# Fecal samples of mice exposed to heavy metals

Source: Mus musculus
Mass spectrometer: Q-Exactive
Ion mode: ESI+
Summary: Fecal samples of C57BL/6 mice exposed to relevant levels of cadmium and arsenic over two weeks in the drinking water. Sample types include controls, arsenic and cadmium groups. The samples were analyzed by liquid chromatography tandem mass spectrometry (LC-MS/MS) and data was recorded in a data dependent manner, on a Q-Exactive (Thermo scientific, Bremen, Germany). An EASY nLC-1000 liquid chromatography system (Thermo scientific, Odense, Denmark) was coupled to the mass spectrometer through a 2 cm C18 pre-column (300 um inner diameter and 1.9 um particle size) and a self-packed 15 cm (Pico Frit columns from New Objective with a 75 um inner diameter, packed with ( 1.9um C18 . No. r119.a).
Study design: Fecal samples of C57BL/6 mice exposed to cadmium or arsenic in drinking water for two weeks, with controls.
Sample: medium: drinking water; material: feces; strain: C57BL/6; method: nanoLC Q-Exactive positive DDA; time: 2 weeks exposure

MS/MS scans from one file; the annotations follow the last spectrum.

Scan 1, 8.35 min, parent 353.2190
70.066 (34, C4H8N+), 72.082 (15, C4H10N+), 84.081 (12, C5H10N+), 86.097 (16, C5H12N+), 115.087 (8, C5H11N2O+), 116.071 (16, C5H10NO2+), 129.103 (20, C6H13N2O+), 167.070 (7, C9H11O3+), 279.171 (14, C15H23N2O3+ (loss of C2H6N2O)), 280.155 (42, C15H22NO4+ (loss of C2H7N3)), 297.181 (18, C15H25N2O4+ (loss of C2H4N2)), 322.177 (11, C16H24N3O4+ (loss of CH5N)), 336.192 (17, C17H26N3O4+ (loss of NH3)), 353.219 (100, C17H29N4O4+ (precursor))
Scan 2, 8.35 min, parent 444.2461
70.066 (38, C4H8N+), 72.082 (16, C4H10N+), 74.061 (11, C3H8NO+), 86.097 (100, C5H12N+), 116.071 (47, C5H10NO2+), 120.081 (19, C8H10N+), 136.076 (28, C8H10NO+), 143.118 (53, C7H15N2O+), 150.078 (62), 198.088 (55, C8H12N3O3+), 216.098 (26, C8H14N3O4+), 239.151 (12), 283.177 (38), 301.187 (47, C13H25N4O4+)
Scan 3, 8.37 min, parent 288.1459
70.066 (6, C4H8N+), 72.082 (5, C4H10N+), 84.081 (8, C5H10N+), 86.097 (9, C5H12N+), 110.072 (3), 116.071 (5, C5H10NO2+), 129.103 (2), 130.087 (3), 229.097 (97, C13H13N2O2+ (loss of CH5N3)), 230.101 (3), 246.124 (12, C13H16N3O2+ (loss of CH2N2)), 271.119 (73, C14H15N4O2+ (loss of NH3)), 272.122 (3), 288.146 (100, C14H18N5O2+ (precursor))
Scan 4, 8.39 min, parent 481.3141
70.066 (13, C4H8N+), 72.082 (7, C4H10N+), 84.081 (7, C5H10N+), 86.097 (13, C5H12N+), 110.072 (60, C5H8N3+), 116.071 (8, C5H10NO2+), 138.066 (10, C6H8N3O+), 164.118 (9, C9H14N3+), 209.140 (100), 223.155 (25), 237.135 (77, C11H17N4O2+), 251.150 (26, C12H19N4O2+), 332.208 (31, C17H26N5O2+), 346.224 (9, C18H28N5O2+)
Scan 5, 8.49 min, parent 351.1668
70.066 (41, C4H8N+), 72.082 (10, C4H10N+), 84.081 (13, C5H10N+), 86.097 (11, C5H12N+), 116.071 (51, C5H10NO2+), 129.103 (12, C6H13N2O+), 130.087 (5, C6H12NO2+), 158.093 (10, C6H12N3O2+), 175.119 (41, C6H15N4O2+), 177.055 (100, C10H9O3+), 222.149 (7, C13H20NO2+), 248.140 (48, C13H18N3O2+), 266.151 (11, C13H20N3O3+ (loss of C3H3NO2)), 351.166 (51, C16H23N4O5+ (precursor))
Scan 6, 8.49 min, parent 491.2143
70.066 (100, C4H8N+), 72.082 (9, C4H10N+), 84.081 (9, C5H10N+), 86.097 (15, C5H12N+), 116.071 (15, C5H10NO2+), 167.082 (10, C8H11N2O2+), 171.077 (12, C7H11N2O3+), 185.092 (89, C8H13N2O3+), 196.061 (21, C9H10NO4+), 213.087 (37, C9H13N2O4+), 273.073 (11, C10H13N2O7+), 279.134 (78, C14H19N2O4+), 310.140 (9, C14H20N3O5+), 376.188 (14, C19H26N3O5+)
Scan 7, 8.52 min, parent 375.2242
70.066 (60, C4H8N+), 72.082 (27, C4H10N+), 84.045 (12, C4H6NO+), 84.081 (37, C5H10N+), 86.097 (66, C5H12N+), 110.072 (17, C5H8N3+), 116.071 (42, C5H10NO2+), 120.081 (16, C8H10N+), 129.103 (17, C6H13N2O+), 130.087 (11, C6H12NO2+), 172.133 (18, C9H18NO2+), 173.129 (50, C8H17N2O2+), 201.124 (12, C9H17N2O3+), 375.224 (100, C16H31N4O6+ (precursor))
Scan 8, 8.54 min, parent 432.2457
70.066 (30, C4H8N+), 72.082 (19, C4H10N+), 86.097 (51, C5H12N+), 87.056 (49, C3H7N2O+), 116.071 (20, C5H10NO2+), 173.093 (17, C7H13N2O3+), 173.129 (100, C8H17N2O2+), 186.124 (18, C8H16N3O2+), 198.077 (33, C9H12NO4+), 201.124 (49, C9H17N2O3+), 215.103 (64, C9H15N2O4+), 232.130 (47, C9H18N3O4+), 302.047 (16), 316.151 (21, C13H22N3O6+)
Scan 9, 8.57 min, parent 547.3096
70.066 (21, C4H8N+), 72.082 (48, C4H10N+), 74.061 (21, C3H8NO+), 131.082 (15, C5H11N2O2+), 159.077 (50, C6H11N2O3+), 173.129 (24, C8H17N2O2+), 198.088 (20, C8H12N3O3+), 201.124 (25, C9H17N2O3+), 216.098 (43, C8H14N3O4+), 271.141 (18), 299.135 (100), 317.146 (26, C12H21N4O6+), 370.209 (25), 398.204 (17, C17H28N5O6+)
Scan 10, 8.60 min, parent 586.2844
70.066 (19, C4H8N+), 86.097 (36, C5H12N+), 116.071 (27, C5H10NO2+), 143.118 (7, C7H15N2O+), 171.113 (7, C8H15N2O2+), 187.108 (24, C8H15N2O3+), 212.067 (6, C8H10N3O4+), 230.077 (61, C8H12N3O5+), 269.089 (18), 287.099 (100), 337.151 (16), 354.178 (17), 355.161 (17), 372.188 (9)
Scan 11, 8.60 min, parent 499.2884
70.066 (51, C4H8N+), 72.082 (65, C4H10N+), 84.081 (16, C5H10N+), 86.097 (100, C5H12N+), 110.072 (14, C5H8N3+), 116.071 (37, C5H10NO2+), 143.118 (18, C7H15N2O+), 157.097 (13, C7H13N2O2+), 225.160 (22, C12H21N2O2+), 243.146 (33, C10H19N4O3+), 257.161 (78, C11H21N4O3+), 271.141 (67, C11H19N4O4+), 285.156 (42, C12H21N4O4+), 356.230 (59, C16H30N5O4+)
Scan 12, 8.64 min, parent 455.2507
70.066 (100, C4H8N+), 72.082 (17, C4H10N+), 74.061 (26, C3H8NO+), 86.097 (27, C5H12N+), 110.072 (42, C5H8N3+), 116.071 (25, C5H10NO2+), 152.057 (15, C4H10NO5+), 181.097 (29, C9H13N2O2+), 187.108 (19, C8H15N2O3+), 199.108 (24, C9H15N2O3+), 209.092 (30, C10H13N2O3+), 229.155 (95, C11H21N2O3+), 230.114 (16, C9H16N3O4+), 437.215 (18, C21H31N3O7+•)
Scan 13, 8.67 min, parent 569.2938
70.066 (29, C4H8N+), 72.082 (3), 84.045 (2), 84.081 (3), 86.097 (24, C5H12N+), 101.071 (2), 110.072 (3), 116.071 (4), 126.055 (5, C6H8NO2+), 187.108 (59, C8H15N2O3+), 195.113 (6, C10H15N2O2+), 229.155 (4, C11H21N2O3+), 284.161 (100, C13H22N3O4+), 326.208 (4)
Scan 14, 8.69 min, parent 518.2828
72.082 (24, C4H10N+), 74.061 (19, C3H8NO+), 86.097 (38, C5H12N+), 116.071 (14, C5H10NO2+), 118.087 (18, C5H12NO2+), 129.103 (13, C6H13N2O+), 143.118 (25, C7H15N2O+), 159.077 (28, C6H11N2O3+), 171.113 (18, C8H15N2O2+), 187.072 (43, C7H11N2O4+), 187.144 (100, C9H19N2O2+), 215.139 (41, C10H19N2O3+), 288.119 (13, C11H18N3O6+), 330.166 (40, C14H24N3O6+)
Scan 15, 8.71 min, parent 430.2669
70.066 (54, C4H8N+), 72.082 (41, C4H10N+), 84.045 (15, C4H6NO+), 84.081 (20, C5H10N+), 86.097 (100, C5H12N+), 101.072 (37, C4H9N2O+), 114.067 (17, C4H8N3O+), 116.071 (26, C5H10NO2+), 147.077 (13, C5H11N2O3+), 157.134 (23, C8H17N2O+), 215.139 (36, C10H19N2O3+), 216.143 (19), 228.135 (39, C10H18N3O3+), 229.119 (20, C10H17N2O4+)
Scan 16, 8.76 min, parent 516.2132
70.066 (100, C4H8N+), 72.081 (4), 86.097 (6, C5H12N+), 110.072 (4), 115.087 (5, C5H11N2O+), 116.071 (11, C5H10NO2+), 153.102 (5, C8H13N2O+), 201.106 (8, C9H17N2OS+), 224.103 (5, C10H14N3O3+), 229.101 (5, C10H17N2O2S+), 242.114 (5, C10H16N3O4+), 252.098 (6, C11H14N3O4+), 270.109 (59), 325.151 (5)
Scan 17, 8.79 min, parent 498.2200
70.066 (56, C4H8N+), 72.082 (7, C4H10N+), 83.061 (12, C4H7N2+), 84.081 (8, C5H10N+), 86.097 (12, C5H12N+), 88.040 (7, C3H6NO2+), 95.061 (13, C5H7N2+), 110.072 (45, C5H8N3+), 116.071 (24, C5H10NO2+), 156.077 (17, C6H10N3O2+), 213.124 (100, C10H17N2O3+), 215.067 (10, C8H11N2O5+), 364.167 (9), 436.152 (15, C20H24N2O9+•)
Scan 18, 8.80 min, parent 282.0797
61.011 (3, C2H5S+), 70.066 (2, C4H8N+), 84.081 (3, C5H10N+), 86.097 (4, C5H12N+), 110.072 (1), 116.071 (1, C5H10NO2+), 120.081 (1), 130.087 (1), 136.062 (1), 188.071 (11, C11H10NO2+ (loss of C2H6O2S)), 234.076 (23, C12H12NO4+ (loss of CH4S)), 235.080 (1), 236.074 (22, C12H14NO2S+ (loss of CH2O2)), 282.079 (100, C13H16NO4S+ (precursor))
Scan 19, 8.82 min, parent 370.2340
70.066 (7, C4H8N+), 72.082 (3, C4H10N+), 84.081 (7, C5H10N+), 86.097 (6, C5H12N+), 95.061 (4, C5H7N2+), 110.072 (31, C5H8N3+), 112.087 (6, C5H10N3+), 116.071 (3, C5H10NO2+), 128.071 (4, C6H10NO2+), 156.077 (25, C6H10N3O2+), 162.055 (2, C9H8NO2+), 324.229 (32, C17H30N3O3+ (loss of CH2O2)), 326.245 (4, C17H32N3O3+ (loss of CO2)), 370.234 (100, C18H32N3O5+ (precursor))
Scan 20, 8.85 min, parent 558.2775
70.066 (62, C4H8N+), 72.081 (33, C4H10N+), 84.045 (17, C4H6NO+), 86.097 (14, C5H12N+), 102.055 (86, C4H8NO2+), 118.087 (19, C5H12NO2+), 183.113 (17, C9H15N2O2+), 185.092 (63, C8H13N2O3+), 195.077 (19, C9H11N2O3+), 201.124 (16, C9H17N2O3+), 213.087 (77, C9H13N2O4+), 227.103 (25, C10H15N2O4+), 324.119 (24, C14H18N3O6+), 342.130 (100, C14H20N3O7+)

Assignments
1 (353.2190): Formula C17H28N4O4 ([M+H]+), rings plus double bonds: 6. No structure assigned.
2 (444.2461): C19H34N5O7+; most likely C19H33N5O7 as [M+H]+. No structure assigned.
3 (288.1459): Formula C14H17N5O2 ([M+H]+), rings plus double bonds: 9. No structure assigned.
4 (481.3141): C23H41N6O5+; most likely C23H40N6O5 as [M+H]+. No structure assigned.
5 (351.1668): C16H23N4O5+; most likely C16H22N4O5 as [M+H]+. No structure assigned.
6 (491.2143): C23H31N4O8+; most likely C23H30N4O8 as [M+H]+. No structure assigned.
Possible structures for C23H30N4O8 [M+H]+ (probability): NC(CC(=O)O)C(=O)N1CCCC1C(=O)N1CCCC1C(=O)NC(Cc1ccc(O)cc1)C(=O)O (in silico), p=0.19; other, p=0.81
7 (375.2242): C16H31N4O6+; most likely C16H30N4O6 as [M+H]+. No structure assigned.
8 (432.2457): C18H34N5O7+; most likely C18H33N5O7 as [M+H]+. No structure assigned.
Possible structures for C18H33N5O7 [M+H]+ (probability): CC(C)CC(NC(=O)C(N)CO)C(=O)NC(CC(N)=O)C(=O)NC(C(=O)O)C(C)C (in silico), p=0.09; CCC(C)C(NC(=O)C(N)CO)C(=O)NC(CC(N)=O)C(=O)NC(C(=O)O)C(C)C (in silico), p=0.03; other, p=0.88
9 (547.3096): C23H43N6O9+; most likely C23H42N6O9 as [M+H]+. No structure assigned.
10 (586.2844): C24H40N7O10+; most likely C24H39N7O10 as [M+H]+. No structure assigned. Likely class: Polypeptides.
11 (499.2884): C22H39N6O7+; most likely C22H38N6O7 as [M+H]+. No structure assigned.
12 (455.2507): C21H35N4O7+; most likely C21H34N4O7 as [M+H]+. No structure assigned. Likely class: Polypeptides.
13 (569.2938): C25H41N6O9+; most likely C25H40N6O9 as [M+H]+. No structure assigned.
14 (518.2828): C22H40N5O9+; most likely C22H39N5O9 as [M+H]+. No structure assigned.
15 (430.2669): C19H36N5O6+; most likely C19H35N5O6 as [M+H]+. No structure assigned.
16 (516.2132): C21H34N5O8S+; most likely C21H33N5O8S as [M+H]+. No structure assigned. Likely class: Polypeptides.
17 (498.2200): C21H32N5O9+; most likely C21H31N5O9 as [M+H]+. No structure assigned.
Possible structures for C21H31N5O9 [M+H]+ (probability): CC(=O)NCC(=O)NC(CC(=O)O)C(=O)NC(C)C(=O)N1CCCC1C(=O)N1CCCC1C(=O)O (in silico), p=0.11; other, p=0.89
18 (282.0797): Ion formula probably C13H16NO4S+.
19 (370.2340): Ion formula probably C18H32N3O5+.
20 (558.2775): C24H40N5O10+; most likely C24H39N5O10 as [M+H]+. No structure assigned. Likely class: Polypeptides.
Possible structures for C24H39N5O10 [M+H]+ (probability): CC(C)C(NC(=O)C(NC(=O)C(CCC(=O)O)NC(=O)C1CCCN1C(=O)C(N)CC(=O)O)C(C)C)C(=O)O (in silico), p=0.17; other, p=0.83
